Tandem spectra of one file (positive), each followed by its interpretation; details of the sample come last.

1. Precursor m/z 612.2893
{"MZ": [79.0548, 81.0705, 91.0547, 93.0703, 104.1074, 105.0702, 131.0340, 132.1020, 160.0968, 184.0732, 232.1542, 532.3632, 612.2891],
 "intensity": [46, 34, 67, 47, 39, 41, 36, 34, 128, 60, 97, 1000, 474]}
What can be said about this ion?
No annotation. Retention time: 10.4 min.

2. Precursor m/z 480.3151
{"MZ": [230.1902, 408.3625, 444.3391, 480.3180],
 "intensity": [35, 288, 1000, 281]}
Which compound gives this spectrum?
No confident match or formula. Retention time: 10.5 min.

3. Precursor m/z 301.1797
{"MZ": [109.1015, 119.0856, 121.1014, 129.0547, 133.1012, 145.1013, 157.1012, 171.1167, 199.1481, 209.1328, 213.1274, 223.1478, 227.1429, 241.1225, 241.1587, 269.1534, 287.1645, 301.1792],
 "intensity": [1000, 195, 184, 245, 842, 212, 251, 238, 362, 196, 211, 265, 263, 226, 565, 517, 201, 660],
 "assignment": ["C8H13+", "C9H11+", "C9H13+", "C6H9O3+", "C10H13+", "C11H13+", "C12H13+", "C13H15+", "C15H19+", "C16H17+", "C15H17O+", "", "C16H19O+", "C16H17O2+", "C17H21O+", "C18H21O2+", "C18H23O3+", "precursor"]}
Best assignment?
The ion is C19H25O3+. (p = 1.00). Retention time: 10.5 min.

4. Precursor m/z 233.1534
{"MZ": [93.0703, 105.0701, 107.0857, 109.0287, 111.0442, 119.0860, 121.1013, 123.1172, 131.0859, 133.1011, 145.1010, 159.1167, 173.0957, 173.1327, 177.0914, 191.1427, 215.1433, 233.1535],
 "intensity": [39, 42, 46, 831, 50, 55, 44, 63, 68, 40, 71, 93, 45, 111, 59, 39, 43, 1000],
 "assignment": ["C7H9+", "C8H9+", "C8H11+", "C6H5O2+", "C6H7O2+", "C9H11+", "C9H13+", "C9H15+", "C10H11+", "C10H13+", "C11H13+", "C12H15+", "C12H13O+", "C13H17+", "C11H13O2+", "C13H19O+", "C15H19O+", "precursor"]}
Best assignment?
The ion is C15H21O2+. (p = 1.00). Retention time: 10.5 min.

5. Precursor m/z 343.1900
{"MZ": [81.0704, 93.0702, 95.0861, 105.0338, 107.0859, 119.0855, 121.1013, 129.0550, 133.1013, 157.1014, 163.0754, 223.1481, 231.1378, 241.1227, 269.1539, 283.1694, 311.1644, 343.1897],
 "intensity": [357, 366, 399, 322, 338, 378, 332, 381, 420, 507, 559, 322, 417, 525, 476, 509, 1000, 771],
 "assignment": ["C6H9+", "C7H9+", "C7H11+", "C7H5O+", "C8H11+", "C9H11+", "C9H13+", "C6H9O3+", "C10H13+", "C12H13+", "C10H11O2+", "C17H19+", "C15H19O2+", "C16H17O2+", "C18H21O2+", "C19H23O2+", "C20H23O3+", "precursor"]}
Best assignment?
The ion is C21H27O4+. (p = 0.99). Retention time: 10.5 min.

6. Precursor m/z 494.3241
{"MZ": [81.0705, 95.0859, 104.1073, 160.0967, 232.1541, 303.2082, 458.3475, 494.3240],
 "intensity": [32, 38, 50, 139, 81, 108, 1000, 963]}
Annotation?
Unassigned. Retention time: 10.5 min.

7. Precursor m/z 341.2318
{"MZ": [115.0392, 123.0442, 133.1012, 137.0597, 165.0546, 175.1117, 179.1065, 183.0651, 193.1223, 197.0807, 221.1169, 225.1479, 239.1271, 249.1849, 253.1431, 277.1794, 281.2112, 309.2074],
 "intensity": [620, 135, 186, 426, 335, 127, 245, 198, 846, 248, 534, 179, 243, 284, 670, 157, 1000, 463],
 "assignment": ["C5H7O3+", "C7H7O2+", "C10H13+", "C8H9O2+", "C9H9O3+", "C12H15O+", "C11H15O2+", "C9H11O4+", "C12H17O2+", "C10H13O4+", "", "", "", "C16H25O2+", "", "", "C17H29O3+", "C18H29O4+"]}
What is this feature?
Ion C19H33O5+, likely [M+H]+ of C19H32O5; structure open. (p = 0.90). Retention time: 10.6 min.

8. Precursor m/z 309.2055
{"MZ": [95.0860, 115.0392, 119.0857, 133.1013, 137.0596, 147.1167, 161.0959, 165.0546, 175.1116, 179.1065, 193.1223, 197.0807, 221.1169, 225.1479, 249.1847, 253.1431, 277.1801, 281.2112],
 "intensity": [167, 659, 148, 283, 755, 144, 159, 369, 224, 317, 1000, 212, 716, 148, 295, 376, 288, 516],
 "assignment": ["C7H11+", "C5H7O3+", "C9H11+", "C10H13+", "C8H9O2+", "C11H15+", "C11H13O+", "C9H9O3+", "C12H15O+", "C11H15O2+", "C12H17O2+", "C10H13O4+", "C13H17O3+", "", "C16H25O2+", "", "C17H25O3+", "C17H29O3+"]}
Identity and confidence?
The ion is C18H29O4+. (p = 1.00). Retention time: 10.6 min.

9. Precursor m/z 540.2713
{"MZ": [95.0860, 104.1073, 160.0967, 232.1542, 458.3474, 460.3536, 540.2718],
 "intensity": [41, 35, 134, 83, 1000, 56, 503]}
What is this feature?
Unknown. Retention time: 10.6 min.

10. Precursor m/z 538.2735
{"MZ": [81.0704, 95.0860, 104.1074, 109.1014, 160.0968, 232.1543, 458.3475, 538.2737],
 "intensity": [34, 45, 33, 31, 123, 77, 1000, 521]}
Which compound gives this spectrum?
No confident match or formula. Retention time: 10.6 min.

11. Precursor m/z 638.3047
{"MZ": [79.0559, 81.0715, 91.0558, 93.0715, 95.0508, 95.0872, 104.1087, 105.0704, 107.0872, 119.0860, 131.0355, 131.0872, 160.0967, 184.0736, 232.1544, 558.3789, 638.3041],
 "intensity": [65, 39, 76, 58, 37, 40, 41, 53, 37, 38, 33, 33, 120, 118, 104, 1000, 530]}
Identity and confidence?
No annotation. Retention time: 10.6 min.

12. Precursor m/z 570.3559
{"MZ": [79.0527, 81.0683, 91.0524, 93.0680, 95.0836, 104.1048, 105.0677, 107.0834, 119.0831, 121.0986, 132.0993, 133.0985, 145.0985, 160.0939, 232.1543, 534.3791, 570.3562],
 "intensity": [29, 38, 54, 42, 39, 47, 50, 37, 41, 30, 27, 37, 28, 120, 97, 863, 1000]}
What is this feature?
No annotation. Retention time: 10.6 min.

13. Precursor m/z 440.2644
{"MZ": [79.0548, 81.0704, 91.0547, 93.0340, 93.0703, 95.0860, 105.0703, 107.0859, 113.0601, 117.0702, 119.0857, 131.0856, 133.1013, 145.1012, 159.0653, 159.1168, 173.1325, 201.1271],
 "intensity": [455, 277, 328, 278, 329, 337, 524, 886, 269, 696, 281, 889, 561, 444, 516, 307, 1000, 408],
 "assignment": ["C6H7+", "C6H9+", "C7H7+", "C6H5O+", "C7H9+", "C7H11+", "C8H9+", "C8H11+", "C6H9O2+", "C9H9+", "C9H11+", "C10H11+", "C10H13+", "C11H13+", "C7H11O4+", "C12H15+", "C13H17+", "C14H17O+"]}
Best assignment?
Ion C23H38NO7+, likely [M+NH4]+ of C23H34O7; structure open. (p = 0.99). Retention time: 10.6 min.

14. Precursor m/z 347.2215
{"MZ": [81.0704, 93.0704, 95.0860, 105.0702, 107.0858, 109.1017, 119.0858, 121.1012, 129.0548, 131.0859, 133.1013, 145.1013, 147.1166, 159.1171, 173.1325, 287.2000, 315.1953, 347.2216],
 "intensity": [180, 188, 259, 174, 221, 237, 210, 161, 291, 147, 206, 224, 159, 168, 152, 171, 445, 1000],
 "assignment": ["C6H9+", "C7H9+", "C7H11+", "C8H9+", "C8H11+", "C8H13+", "C9H11+", "C9H13+", "C6H9O3+", "C10H11+", "C10H13+", "C11H13+", "C11H15+", "C12H15+", "C13H17+", "", "C20H27O3+", "precursor"]}
Best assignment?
Ion C21H31O4+, likely [M+H]+ of C21H30O4; structure open. (p = 0.70). Retention time: 10.6 min.

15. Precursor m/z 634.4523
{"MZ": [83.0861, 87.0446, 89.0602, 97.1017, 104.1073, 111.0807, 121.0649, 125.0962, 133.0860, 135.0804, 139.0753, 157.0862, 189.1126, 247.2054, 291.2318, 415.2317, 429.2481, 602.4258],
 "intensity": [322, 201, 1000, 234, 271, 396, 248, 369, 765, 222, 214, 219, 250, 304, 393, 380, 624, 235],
 "assignment": ["C6H11+", "C4H7O2+", "C4H9O2+", "C7H13+", "", "C7H11O+", "C8H9O+", "C8H13O+", "C6H13O3+", "C9H11O+", "C8H11O2+", "C8H13O3+", "C9H17O4+", "", "C19H31O2+", "", "", "C32H60NO9+"]}
Annotation?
The ion is C33H64NO10+. (p = 1.00). Retention time: 10.6 min.

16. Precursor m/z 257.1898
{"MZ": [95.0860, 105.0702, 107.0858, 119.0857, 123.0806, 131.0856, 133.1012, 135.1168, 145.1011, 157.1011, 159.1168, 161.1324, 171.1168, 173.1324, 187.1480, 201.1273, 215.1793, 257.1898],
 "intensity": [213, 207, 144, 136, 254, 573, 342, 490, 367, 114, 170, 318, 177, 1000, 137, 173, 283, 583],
 "assignment": ["C7H11+", "C8H9+", "C8H11+", "C9H11+", "C8H11O+", "C10H11+", "C10H13+", "C10H15+", "C11H13+", "C12H13+", "C12H15+", "C12H17+", "C13H15+", "C13H17+", "C14H19+", "C14H17O+", "C16H23+", "precursor"]}
What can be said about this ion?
The ion is C18H25O+. (p = 1.00). Retention time: 10.7 min.

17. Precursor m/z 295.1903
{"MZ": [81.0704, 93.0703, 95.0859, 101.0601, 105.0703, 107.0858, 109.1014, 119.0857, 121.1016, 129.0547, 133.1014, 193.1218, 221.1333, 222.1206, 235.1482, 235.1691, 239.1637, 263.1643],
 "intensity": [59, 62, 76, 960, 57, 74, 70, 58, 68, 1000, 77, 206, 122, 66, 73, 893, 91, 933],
 "assignment": ["C6H9+", "C7H9+", "C7H11+", "C5H9O2+", "C8H9+", "C8H11+", "C8H13+", "C9H11+", "C9H13+", "C6H9O3+", "C10H13+", "", "", "", "", "C15H23O2+", "", "C16H23O3+"]}
Identity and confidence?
Ion C17H27O4+, likely [M+H]+ of C17H26O4; structure open. (p = 0.95). Retention time: 10.7 min.

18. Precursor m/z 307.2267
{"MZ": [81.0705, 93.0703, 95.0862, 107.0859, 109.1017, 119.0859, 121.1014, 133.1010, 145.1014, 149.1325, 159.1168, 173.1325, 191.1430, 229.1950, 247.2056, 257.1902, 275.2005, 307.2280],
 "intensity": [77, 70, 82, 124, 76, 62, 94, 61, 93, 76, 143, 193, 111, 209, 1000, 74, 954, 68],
 "assignment": ["C6H9+", "C7H9+", "C7H11+", "C8H11+", "C8H13+", "C9H11+", "C9H13+", "C10H13+", "C11H13+", "", "C12H15+", "C13H17+", "C13H19O+", "", "C17H27O+", "C18H25O+", "C18H27O2+", "precursor"]}
Best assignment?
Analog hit: Canangalia H | COC(=O)C=C(C)CCC1C(C)(O)CCC(O)C1(C)C | [M+H-2H2O]+ | delta +58.0419 | +C3H6O. That gives C19H31O3+. The link is tentative. Retention time: 10.7 min.

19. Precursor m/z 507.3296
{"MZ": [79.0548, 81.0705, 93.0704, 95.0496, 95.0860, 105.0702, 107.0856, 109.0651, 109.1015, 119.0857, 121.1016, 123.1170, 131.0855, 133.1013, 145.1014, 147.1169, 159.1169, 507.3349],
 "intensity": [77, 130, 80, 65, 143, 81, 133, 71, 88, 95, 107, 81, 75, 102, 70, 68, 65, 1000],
 "assignment": ["C6H7+", "C6H9+", "C7H9+", "C6H7O+", "C7H11+", "C8H9+", "C8H11+", "C7H9O+", "C8H13+", "C9H11+", "C9H13+", "", "C10H11+", "C10H13+", "C11H13+", "C11H15+", "C12H15+", "precursor"]}
What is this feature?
Level 3: related to the [M+H]+ ion of Ecdysterone, CC(C)(O)CCC(O)C(C)(O)C1CCC2(O)C3=CC(=O)C4CC(O)C(O)CC4(C)C3CCC12C, with +C2H2 (+26.0157 Da). That gives C29H46O7 ([M+H]+). The link is tentative. Retention time: 10.7 min.

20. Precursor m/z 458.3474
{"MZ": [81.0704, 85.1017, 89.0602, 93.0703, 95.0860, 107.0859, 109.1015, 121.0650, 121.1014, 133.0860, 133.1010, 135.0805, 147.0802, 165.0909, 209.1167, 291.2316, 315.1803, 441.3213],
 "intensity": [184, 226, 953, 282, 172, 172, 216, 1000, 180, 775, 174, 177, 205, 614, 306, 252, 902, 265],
 "assignment": ["C6H9+", "C6H13+", "", "C7H9+", "C7H11+", "C8H11+", "C8H13+", "C8H9O+", "C9H13+", "", "C10H13+", "C9H11O+", "C10H11O+", "C10H13O2+", "", "", "C16H27O6+", "C25H45O6+"]}
Annotation?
The ion is C25H48NO6+. (p = 1.00). Retention time: 10.7 min.

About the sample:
Source given for the study: environmental samples
Acquired on: Q Exactive
This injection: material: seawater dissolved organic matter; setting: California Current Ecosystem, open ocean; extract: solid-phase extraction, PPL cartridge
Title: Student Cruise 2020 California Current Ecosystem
